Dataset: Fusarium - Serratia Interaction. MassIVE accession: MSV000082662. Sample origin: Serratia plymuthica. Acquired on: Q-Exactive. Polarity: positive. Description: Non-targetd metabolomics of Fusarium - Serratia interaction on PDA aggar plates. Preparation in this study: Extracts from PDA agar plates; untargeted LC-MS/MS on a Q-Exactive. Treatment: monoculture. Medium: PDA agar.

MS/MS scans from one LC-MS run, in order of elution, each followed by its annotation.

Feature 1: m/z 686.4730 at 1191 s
strong (>30%): 120.966 164.009 [C2H8NNaO4P+] 523.473 545.454 [C33H62NaO4+]
medium (5-30%): 81.070 [C6H9+] 85.101 [C6H13+] 95.085 [C7H11+] 109.101 [C8H13+] 643.431 [C33H65NaO8P+] 686.475 [precursor]
weak (<5%): 83.086 [C6H11+] 123.117 [C9H15+] 145.998 387.191 [C17H33NaO6P+]
Likely formula C35H70NO8P ([M+Na]+, ion C35H70NNaO8P+). Class: Glycerophospholipids. Confidence 0.96.

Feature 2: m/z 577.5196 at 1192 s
strong (>30%): 81.070 [C6H9+] 95.086 [C7H11+] 577.520 [precursor]
medium (5-30%): 83.086 [C6H11+] 85.101 [C6H13+] 86.060 93.070 [C7H9+] 97.101 [C7H13+] 107.086 [C8H11+] 109.101 [C8H13+] 121.101 [C9H13+] 123.117 [C9H15+] 135.117 [C10H15+] 239.237 [C16H31O+]
The ion is C37H69O4+. Class: Glycerolipids. Confidence 1.00.

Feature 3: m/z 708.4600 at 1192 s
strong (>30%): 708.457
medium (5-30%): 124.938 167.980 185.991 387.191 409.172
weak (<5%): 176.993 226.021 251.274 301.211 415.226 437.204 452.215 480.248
Unassigned.

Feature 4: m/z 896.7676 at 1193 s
strong (>30%): 81.070 [C6H9+] 93.070 [C7H9+] 95.086 [C7H11+] 109.101 [C8H13+] 121.101 [C9H13+] 597.488 [C39H65O4+] 599.504 [C39H67O4+] 601.519 [C39H69O4+]
medium (5-30%): 79.055 [C6H7+] 83.086 [C6H11+] 107.086 [C8H11+] 123.117 [C9H15+] 135.117 [C10H15+] 149.133 [C11H17+]
triacylglycerol; TG 54:6; C57H98O6; [M+NH4]+. Sum composition; the individual chains are not resolved.

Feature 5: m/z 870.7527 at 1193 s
strong (>30%): 81.070 [C6H9+] 93.070 [C7H9+] 95.086 [C7H11+] 109.101 [C8H13+] 573.488 [C37H65O4+] 575.503 [C37H67O4+] 597.489 [C39H65O4+]
medium (5-30%): 79.054 [C6H7+] 83.086 [C6H11+] 107.086 [C8H11+] 121.101 [C9H13+] 123.117 [C9H15+] 135.117 [C10H15+] 261.222 [C18H29O+]
Lipid: TG 52:5 (C55H96O6, [M+NH4]+).

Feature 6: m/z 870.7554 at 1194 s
strong (>30%): 81.070 [C6H9+] 95.086 [C7H11+] 109.101 [C8H13+] 121.101 [C9H13+] 573.487 [C37H65O4+] 575.503 [C37H67O4+] 597.488 [C39H65O4+]
medium (5-30%): 79.054 [C6H7+] 83.086 [C6H11+] 93.070 [C7H9+] 107.086 [C8H11+] 135.117 [C10H15+] 261.221 [C18H29O+] 599.505 [C39H67O4+]
Level 3: TG 52:5 | C55H96O6 | [M+NH4]+.

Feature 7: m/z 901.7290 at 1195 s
strong (>30%): 901.725 [precursor]
medium (5-30%): 81.070 [C6H9+] 95.086 [C7H11+] 135.117 [C10H15+] 599.507 [C39H67O4+] 619.468 [C39H64NaO4+] 621.485
weak (<5%): 83.086 [C6H11+] 93.070 [C7H9+] 97.102 [C7H13+] 472.902 549.502 601.524 623.500
Ion formula probably C57H98NaO6+.

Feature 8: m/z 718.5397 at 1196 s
strong (>30%): 577.520 [C37H69O4+]
medium (5-30%): 81.070 [C6H9+] 83.086 [C6H11+] 85.101 [C6H13+] 95.086 [C7H11+] 97.101 [C7H13+] 109.101 [C8H13+] 121.101 [C9H13+] 123.117 [C9H15+] 135.117 [C10H15+] 603.534
weak (<5%): 93.070 265.253 [C18H33O+] 308.294 [C20H38NO+]
phosphatidylethanolamine; PE 34:1; C39H76NO8P; [M+H]+.

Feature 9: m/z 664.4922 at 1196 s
strong (>30%): 523.473 [C33H63O4+]
medium (5-30%): 81.070 [C6H9+] 83.086 [C6H11+] 85.101 [C6H13+] 95.086 [C7H11+] 97.101 [C7H13+] 109.101 [C8H13+] 123.117 [C9H15+]
weak (<5%): 111.117 137.133 211.206 [C14H27O+] 239.237 254.248 [C16H32NO+] 285.242
Lipid: PE 30:0 (C35H70NO8P, [M+H]+). Only the total of carbons and double bonds is known.

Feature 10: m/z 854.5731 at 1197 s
strong (>30%): 577.520 [C37H69O4+]
medium (5-30%): 81.070 [C6H9+] 83.086 [C6H11+] 95.086 [C7H11+] 109.101 [C8H13+] 121.102 [C9H13+] 123.117 [C9H15+] 194.079 221.069 292.056 292.142
weak (<5%): 85.101 [C6H13+] 97.101 [C7H13+] 120.967
Lipid: PI 34:1 (C43H81O13P, [M+NH4]+). Sum composition; the individual chains are not resolved.

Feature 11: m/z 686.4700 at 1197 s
strong (>30%): 120.966 164.009 [C2H8NNaO4P+] 545.456 [C33H62NaO4+]
medium (5-30%): 81.070 [C6H9+] 95.086 [C7H11+] 109.102 [C8H13+] 523.472 643.433 [C33H65NaO8P+] 686.473 [precursor]
weak (<5%): 83.086 85.101 211.206 227.044 644.824
Likely formula C35H70NO8P ([M+Na]+, ion C35H70NNaO8P+). Class: Glycerophospholipids. Confidence 0.96.

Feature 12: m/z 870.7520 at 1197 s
strong (>30%): 81.070 [C6H9+] 93.070 [C7H9+] 95.086 [C7H11+] 109.101 [C8H13+] 121.101 [C9H13+] 573.489 [C37H65O4+] 575.505 [C37H67O4+] 597.488 [C39H65O4+]
medium (5-30%): 79.054 [C6H7+] 83.086 [C6H11+] 91.054 [C7H7+] 107.086 [C8H11+] 261.221 [C18H29O+] 599.504 [C39H67O4+]
[M+NH4]+ of TG 52:5, C55H96O6 (rule-based lipid annotation).
